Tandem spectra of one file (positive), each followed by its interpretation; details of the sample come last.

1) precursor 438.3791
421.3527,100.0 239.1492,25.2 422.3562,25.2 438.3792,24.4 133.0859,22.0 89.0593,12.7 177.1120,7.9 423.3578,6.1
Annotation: C23H52NO6+; most likely C23H48O6 as [M+NH4]+. No structure assigned. Elutes at 6.7 min.
Candidates for C23H48O6 [M+NH4]+, with the chance of each: 0.37 2-[2-[2-[2-(2-tridecoxyethoxy)ethoxy]ethoxy]ethoxy]ethanol, CCCCCCCCCCCCCOCCOCCOCCOCCOCCO; 0.03 CCCCCCCCCCC(C)COCCOCCOCCOCCOCCO (in silico); 0.60 none of these
Annotated peaks: 239.1492 C10H23O6+; 421.3527 C23H49O6+ (NH3 lost); 438.3792 C23H52NO6+ precursor

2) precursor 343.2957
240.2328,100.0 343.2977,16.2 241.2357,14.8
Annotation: The ion is C19H39N2O3+. Elutes at 4.7 min.
Annotated peaks: 240.2328 C15H30NO+; 343.2977 C19H39N2O3+ precursor

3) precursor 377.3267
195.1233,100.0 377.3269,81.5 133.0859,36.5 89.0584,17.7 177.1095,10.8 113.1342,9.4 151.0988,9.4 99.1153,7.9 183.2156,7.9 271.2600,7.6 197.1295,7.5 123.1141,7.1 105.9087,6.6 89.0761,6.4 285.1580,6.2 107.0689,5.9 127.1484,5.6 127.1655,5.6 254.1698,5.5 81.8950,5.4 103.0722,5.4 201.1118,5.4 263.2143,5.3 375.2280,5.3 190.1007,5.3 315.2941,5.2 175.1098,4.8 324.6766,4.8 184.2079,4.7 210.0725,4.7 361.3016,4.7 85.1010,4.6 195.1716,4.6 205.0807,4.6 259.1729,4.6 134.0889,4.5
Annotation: C21H45O5+; most likely C21H44O5 as [M+H]+. No structure assigned. Elutes at 6.8 min.
Candidates for C21H44O5 [M+H]+, with the chance of each: 0.38 2-[2-[2-(2-tridecoxyethoxy)ethoxy]ethoxy]ethanol, CCCCCCCCCCCCCOCCOCCOCCOCCO; 0.06 2-[2-[2-(2-tridecan-6-yloxyethoxy)ethoxy]ethoxy]ethanol, CCCCCCCC(CCCCC)OCCOCCOCCOCCO; 0.06 2-[2-[2-(2-tridecan-5-yloxyethoxy)ethoxy]ethoxy]ethanol, CCCCCCCCC(CCCC)OCCOCCOCCOCCO; 0.05 1-[2-[2-[2-(2-hexoxyethoxy)ethoxy]ethoxy]ethoxy]heptane, CCCCCCCOCCOCCOCCOCCOCCCCCC; 0.05 2-[2-[2-(2-tridecan-7-yloxyethoxy)ethoxy]ethoxy]ethanol, CCCCCCC(CCCCCC)OCCOCCOCCOCCO; 0.40 none of these
Annotated peaks: 85.1010 C6H13+; 127.1484 C9H19+; 195.1233 C8H19O5+; 377.3269 C21H45O5+ precursor

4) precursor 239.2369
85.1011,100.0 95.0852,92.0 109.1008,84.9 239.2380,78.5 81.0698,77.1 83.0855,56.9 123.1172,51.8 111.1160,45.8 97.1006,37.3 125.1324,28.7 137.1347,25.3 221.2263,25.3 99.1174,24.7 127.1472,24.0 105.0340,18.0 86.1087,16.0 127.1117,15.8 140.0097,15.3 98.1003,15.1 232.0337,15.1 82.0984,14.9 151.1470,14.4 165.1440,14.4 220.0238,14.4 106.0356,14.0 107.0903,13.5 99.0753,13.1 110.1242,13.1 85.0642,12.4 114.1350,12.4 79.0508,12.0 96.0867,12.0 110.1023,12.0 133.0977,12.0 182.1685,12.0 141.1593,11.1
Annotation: The ion is C16H31O+. Elutes at 7.7 min.
Annotated peaks: 81.0698 C6H9+; 83.0855 C6H11+; 85.0642 C5H9O+; 85.1011 C6H13+; 95.0852 C7H11+; 97.1006 C7H13+; 99.1174 C7H15+; 109.1008 C8H13+; 111.1160 C8H15+; 123.1172 C9H15+; 125.1324 C9H17+; 127.1117 C8H15O+; 127.1472 C9H19+; 221.2263 C16H29+ (H2O lost); 239.2380 C16H31O+ precursor

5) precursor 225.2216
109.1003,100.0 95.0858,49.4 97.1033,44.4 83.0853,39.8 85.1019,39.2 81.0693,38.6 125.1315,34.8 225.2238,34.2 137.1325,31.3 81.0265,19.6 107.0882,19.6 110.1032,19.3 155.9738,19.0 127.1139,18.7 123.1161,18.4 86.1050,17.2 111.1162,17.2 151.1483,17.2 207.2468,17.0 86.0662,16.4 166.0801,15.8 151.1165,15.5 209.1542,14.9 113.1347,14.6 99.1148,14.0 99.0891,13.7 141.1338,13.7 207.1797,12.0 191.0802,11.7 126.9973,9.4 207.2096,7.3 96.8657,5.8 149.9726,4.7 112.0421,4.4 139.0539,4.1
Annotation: The ion is C15H29O+. Elutes at 7.4 min.
Annotated peaks: 81.0693 C6H9+; 83.0853 C6H11+; 85.1019 C6H13+; 95.0858 C7H11+; 109.1003 C8H13+; 111.1162 C8H15+; 123.1161 C9H15+; 125.1315 C9H17+; 137.1325 C10H17+ (C5H12O lost); 151.1483 C11H19+ (C4H10O lost); 207.2096 C15H27+ (H2O lost); 225.2238 C15H29O+ precursor

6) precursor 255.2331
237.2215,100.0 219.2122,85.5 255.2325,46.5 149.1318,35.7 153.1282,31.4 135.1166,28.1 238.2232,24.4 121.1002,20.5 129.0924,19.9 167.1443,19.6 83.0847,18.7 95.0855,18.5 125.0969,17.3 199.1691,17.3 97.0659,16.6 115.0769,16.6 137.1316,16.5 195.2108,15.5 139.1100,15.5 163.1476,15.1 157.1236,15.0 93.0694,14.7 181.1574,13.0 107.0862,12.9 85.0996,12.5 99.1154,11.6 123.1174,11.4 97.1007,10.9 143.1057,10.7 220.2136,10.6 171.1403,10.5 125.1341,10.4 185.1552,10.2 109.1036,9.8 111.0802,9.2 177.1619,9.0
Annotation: The ion is C16H31O2+. Elutes at 7.2 min.
Annotated peaks: 83.0847 C6H11+; 93.0694 C7H9+; 95.0855 C7H11+; 97.1007 C7H13+; 107.0862 C8H11+; 111.0802 C7H11O+; 121.1002 C9H13+; 123.1174 C9H15+; 125.0969 C8H13O+; 135.1166 C10H15+; 137.1316 C10H17+; 143.1057 C8H15O2+; 153.1282 C10H17O+; 195.2108 C14H27+ (C2H4O2 lost); 199.1691 C12H23O2+ (C4H8 lost); 237.2215 C16H29O+ (H2O lost); 255.2325 C16H31O2+ precursor

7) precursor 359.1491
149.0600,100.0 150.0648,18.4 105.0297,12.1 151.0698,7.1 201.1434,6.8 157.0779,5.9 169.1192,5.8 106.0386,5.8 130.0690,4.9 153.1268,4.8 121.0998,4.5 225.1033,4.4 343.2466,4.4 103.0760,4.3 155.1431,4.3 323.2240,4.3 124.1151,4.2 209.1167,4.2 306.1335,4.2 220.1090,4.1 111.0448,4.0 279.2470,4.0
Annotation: C20H23O6+; most likely C20H22O6 as [M+H]+. No structure assigned. Elutes at 5.5 min.
Candidates for C20H22O6 [M+H]+, with the chance of each: 0.40 Triethylene glycol dibenzoate, O=C(OCCOCCOCCOC(=O)c1ccccc1)c1ccccc1; 0.60 none of these
Annotated peaks: 103.0760 C5H11O2+; 111.0448 C6H7O2+; 149.0600 C9H9O2+; 153.1268 C10H17O+; 209.1167 C12H17O3+

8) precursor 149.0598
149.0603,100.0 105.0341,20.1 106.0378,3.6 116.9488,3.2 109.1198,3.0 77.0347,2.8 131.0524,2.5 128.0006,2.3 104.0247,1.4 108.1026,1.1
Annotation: C9H9O2+; most likely C9H8O2 as [M+H]+. No structure assigned. Elutes at 6.1 min.
Candidates for C9H8O2 [M+H]+, with the chance of each: 0.29 Cinnamic acid, O=C(O)C=Cc1ccccc1; 0.06 2,4-benzodioxepine, C1=c2ccccc2=COCO1; 0.65 none of these
Annotated peaks: 105.0341 C7H5O+ (C2H4O lost); 149.0603 C9H9O2+ precursor

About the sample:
Sample origin: Homo sapiens
MS platform: maXis
Preparation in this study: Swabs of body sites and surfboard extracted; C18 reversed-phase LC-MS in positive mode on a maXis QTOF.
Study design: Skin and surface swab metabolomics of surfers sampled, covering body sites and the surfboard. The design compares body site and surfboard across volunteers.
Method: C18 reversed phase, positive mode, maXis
Material: skin swab: Head
Data set: Surferbiome Ireland
